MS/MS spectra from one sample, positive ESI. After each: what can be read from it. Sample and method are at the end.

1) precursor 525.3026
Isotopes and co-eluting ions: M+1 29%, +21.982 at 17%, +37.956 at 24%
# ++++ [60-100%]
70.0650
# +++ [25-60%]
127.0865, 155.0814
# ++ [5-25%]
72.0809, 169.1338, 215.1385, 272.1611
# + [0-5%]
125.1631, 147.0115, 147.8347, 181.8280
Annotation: Ion formula C24H41N6O7+; adduct and structure open. Class: Polypeptides. Confidence 0.99. Eluted at 313 s. CE 50.

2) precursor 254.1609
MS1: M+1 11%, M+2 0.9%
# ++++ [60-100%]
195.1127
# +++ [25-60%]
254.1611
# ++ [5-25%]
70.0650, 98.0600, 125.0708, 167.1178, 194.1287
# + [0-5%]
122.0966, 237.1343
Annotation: Ion formula C11H20N5O2+; adduct and structure open. Class: Carboxylic acids and derivatives. Confidence 1.00. Eluted at 313 s. CE 50.

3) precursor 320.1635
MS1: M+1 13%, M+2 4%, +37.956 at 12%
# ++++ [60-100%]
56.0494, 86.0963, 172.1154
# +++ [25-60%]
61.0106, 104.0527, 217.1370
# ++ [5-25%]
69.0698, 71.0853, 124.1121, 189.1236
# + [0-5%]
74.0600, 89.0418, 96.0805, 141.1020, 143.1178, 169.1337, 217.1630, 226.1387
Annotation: C13H26N3O4S+; most likely C13H25N3O4S as [M+H]+. No structure assigned. Class: Carboxylic acids and derivatives. Confidence 1.00. Eluted at 313 s. CE 50.
Possible structures for C13H25N3O4S [M+H]+ (probability): Met-Ile-Gly, CCC(C)C(NC(=O)C(N)CCSC)C(=O)NCC(=O)O, p=0.35; Met-Leu-Gly, CSCCC(N)C(=O)NC(CC(C)C)C(=O)NCC(=O)O, p=0.08; something else, p=0.57

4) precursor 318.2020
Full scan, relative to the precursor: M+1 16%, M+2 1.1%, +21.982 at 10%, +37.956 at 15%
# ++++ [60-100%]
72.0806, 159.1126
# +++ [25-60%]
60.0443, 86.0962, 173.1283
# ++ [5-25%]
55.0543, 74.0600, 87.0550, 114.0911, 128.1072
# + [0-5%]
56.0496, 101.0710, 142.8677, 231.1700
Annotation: C14H28N3O5+; most likely C14H27N3O5 as [M+H]+. No structure assigned. Class: Carboxylic acids and derivatives. Confidence 1.00. Eluted at 313 s. CE 50.
Possible structures for C14H27N3O5 [M+H]+ (probability): Ser-Val-Leu, CC(C)CC(NC(=O)C(NC(=O)C(N)CO)C(C)C)C(=O)O, p=0.12; Ser-Leu-Val, CC(C)CC(NC(=O)C(N)CO)C(=O)NC(C(=O)O)C(C)C, p=0.06; Ser-Val-Ile, CCC(C)C(NC(=O)C(NC(=O)C(N)CO)C(C)C)C(=O)O, p=0.04; something else, p=0.78

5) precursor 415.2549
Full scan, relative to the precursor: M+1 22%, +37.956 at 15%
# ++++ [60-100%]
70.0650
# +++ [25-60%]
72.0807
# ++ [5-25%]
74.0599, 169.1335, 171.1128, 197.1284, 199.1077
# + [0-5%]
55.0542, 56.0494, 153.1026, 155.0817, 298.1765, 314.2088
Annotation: C19H35N4O6+; most likely C19H34N4O6 as [M+H]+. No structure assigned. Class: Polypeptides. Confidence 1.00. Eluted at 314 s. CE 50.
Possible structures for C19H34N4O6 [M+H]+ (probability): CC(C)C(NC(=O)C(NC(=O)C1CCCN1C(=O)C(N)C(C)O)C(C)C)C(=O)O (in silico), p=0.21; something else, p=0.79

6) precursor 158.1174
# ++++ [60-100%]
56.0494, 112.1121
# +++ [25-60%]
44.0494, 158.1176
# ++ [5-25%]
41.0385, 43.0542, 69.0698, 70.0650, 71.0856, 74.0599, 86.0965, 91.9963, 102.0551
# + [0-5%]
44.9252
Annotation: C8H16NO2+; most likely C8H15NO2 as [M+H]+. No structure assigned. Class: Carboxylic acids and derivatives. Confidence 0.84. Eluted at 314 s. CE 50.
Possible structures for C8H15NO2 [M+H]+ (probability): 2-(ethenylamino)-4-methylpentanoic acid, C=CNC(CC(C)C)C(=O)O, p=0.15; 2-methyl-4-(2-methylpropyl)-1,3-oxazolidin-5-one, CC(C)CC1NC(C)OC1=O, p=0.09; 2-(pentylideneamino)propanoic acid, CCCCC=NC(C)C(=O)O, p=0.06; C=CNC(C(=O)O)C(C)CC (in silico), p=0.05; something else, p=0.65

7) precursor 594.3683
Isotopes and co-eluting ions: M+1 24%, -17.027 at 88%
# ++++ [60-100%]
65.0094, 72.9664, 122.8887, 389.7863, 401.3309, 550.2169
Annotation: Unassigned. Eluted at 314 s. CE 50.

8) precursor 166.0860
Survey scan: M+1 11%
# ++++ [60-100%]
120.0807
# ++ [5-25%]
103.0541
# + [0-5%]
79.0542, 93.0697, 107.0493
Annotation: [M+H]+ of Phenylalanine (C9H11NO2); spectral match. NC(Cc1ccccc1)C(=O)O. (Organic acids and derivatives / Carboxylic acids and derivatives). Eluted at 314 s. CE 50.

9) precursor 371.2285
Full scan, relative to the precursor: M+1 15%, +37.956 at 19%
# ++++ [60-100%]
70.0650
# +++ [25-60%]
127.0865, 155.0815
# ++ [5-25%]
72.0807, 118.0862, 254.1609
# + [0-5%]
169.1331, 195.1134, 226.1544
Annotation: C17H31N4O5+; most likely C17H30N4O5 as [M+H]+. No structure assigned. Class: Polypeptides. Confidence 1.00. Eluted at 314 s. CE 50.
Possible structures for C17H30N4O5 [M+H]+ (probability): CC(C)C(NC(=O)C(NC(=O)C1CCCN1C(=O)CN)C(C)C)C(=O)O (in silico), p=0.22; something else, p=0.78

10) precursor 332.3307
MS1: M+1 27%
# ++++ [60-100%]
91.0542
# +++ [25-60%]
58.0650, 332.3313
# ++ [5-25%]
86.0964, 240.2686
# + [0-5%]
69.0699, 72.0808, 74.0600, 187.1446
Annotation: Ion formula C23H42N+; adduct and structure open. Class: Benzene and substituted derivatives. Confidence 1.00. Eluted at 314 s. CE 50.

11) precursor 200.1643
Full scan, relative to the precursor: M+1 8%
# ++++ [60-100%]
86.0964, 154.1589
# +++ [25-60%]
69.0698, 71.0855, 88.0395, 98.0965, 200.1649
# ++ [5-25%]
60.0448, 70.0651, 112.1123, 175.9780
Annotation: C11H22NO2+; most likely C11H21NO2 as [M+H]+. No structure assigned. Confidence 0.75. Eluted at 314 s. CE 50.

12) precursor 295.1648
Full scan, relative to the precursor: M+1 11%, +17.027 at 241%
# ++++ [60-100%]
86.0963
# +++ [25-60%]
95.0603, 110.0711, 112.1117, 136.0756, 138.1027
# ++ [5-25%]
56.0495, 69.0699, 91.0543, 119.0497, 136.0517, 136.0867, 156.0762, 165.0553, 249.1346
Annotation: [M+H]+ of C15H22N2O4: H-Leu-Tyr-OH, CC(C)CC(N)C(=O)NC(Cc1ccc(O)cc1)C(=O)O, or an isomer much like it. Class: Carboxylic acids and derivatives. Confidence 0.90. Eluted at 315 s. CE 50.
Possible structures for C15H22N2O4 [M+H]+ (probability): H-Leu-Tyr-OH, CC(C)CC(N)C(=O)NC(Cc1ccc(O)cc1)C(=O)O, p=0.29; Ile-Tyr, CCC(C)C(N)C(=O)NC(Cc1ccc(O)cc1)C(=O)O, p=0.14; something else, p=0.57

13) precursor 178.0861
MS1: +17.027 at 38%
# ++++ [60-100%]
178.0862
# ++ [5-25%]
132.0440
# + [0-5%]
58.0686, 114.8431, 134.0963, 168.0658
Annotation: C10H12NO2+; most likely C10H11NO2 as [M+H]+. No structure assigned. Confidence 0.91. Eluted at 315 s. CE 50.
Possible structures for C10H11NO2 [M+H]+ (probability): 3-ethoxy-2,3-dihydroisoindol-1-one, CCOC1NC(=O)c2ccccc21, p=0.07; ethyl (E)-3-pyridin-2-ylprop-2-enoate, CCOC(=O)C=Cc1ccccn1, p=0.03; something else, p=0.90

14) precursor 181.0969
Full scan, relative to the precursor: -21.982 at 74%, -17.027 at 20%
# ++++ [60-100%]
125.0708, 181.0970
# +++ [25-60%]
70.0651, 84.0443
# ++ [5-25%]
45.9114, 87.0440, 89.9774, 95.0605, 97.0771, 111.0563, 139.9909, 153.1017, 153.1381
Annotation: Ion formula C9H13N2O2+; adduct and structure open. Confidence 1.00. Eluted at 315 s. CE 50.

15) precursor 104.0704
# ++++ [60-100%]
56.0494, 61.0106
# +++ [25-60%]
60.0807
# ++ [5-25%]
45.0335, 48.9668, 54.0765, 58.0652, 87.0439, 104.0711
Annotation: C4H10NO2+; most likely C4H9NO2 as [M+H]+. No structure assigned. Confidence 0.99. Eluted at 315 s. CE 50.

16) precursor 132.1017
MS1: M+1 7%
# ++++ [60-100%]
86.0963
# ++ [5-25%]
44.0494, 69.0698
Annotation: [M+H]+ of C6H13NO2. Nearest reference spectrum Leucine, CC(C)CC(N)C(=O)O; the fit is partial, so an isomer is as likely. The spectrum does not separate it from Norleucine (CCCCC(N)C(=O)O). Belongs to Carboxylic acids and derivatives. Eluted at 315 s. CE 50.

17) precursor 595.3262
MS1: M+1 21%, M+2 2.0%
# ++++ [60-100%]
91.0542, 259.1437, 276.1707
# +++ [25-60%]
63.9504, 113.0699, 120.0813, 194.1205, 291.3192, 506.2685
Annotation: Unknown. Eluted at 315 s. CE 50.

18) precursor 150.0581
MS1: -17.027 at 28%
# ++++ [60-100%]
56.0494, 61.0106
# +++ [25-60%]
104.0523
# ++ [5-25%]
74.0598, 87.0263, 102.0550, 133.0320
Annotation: Methionine, C5H11NO2S, [M+H]+, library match (level 2). SMILES CSCCC(N)C(=O)O. Class: Carboxylic acids and derivatives. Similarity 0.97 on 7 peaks. Eluted at 315 s. CE 50.

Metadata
Organism: Escherichia coli
Mass spectrometer: Thermo Orbitrap Exploris 240
Sample: material: culture supernatant; dose: 4x MIC; time: 4 h; strain: clinical isolate
Project: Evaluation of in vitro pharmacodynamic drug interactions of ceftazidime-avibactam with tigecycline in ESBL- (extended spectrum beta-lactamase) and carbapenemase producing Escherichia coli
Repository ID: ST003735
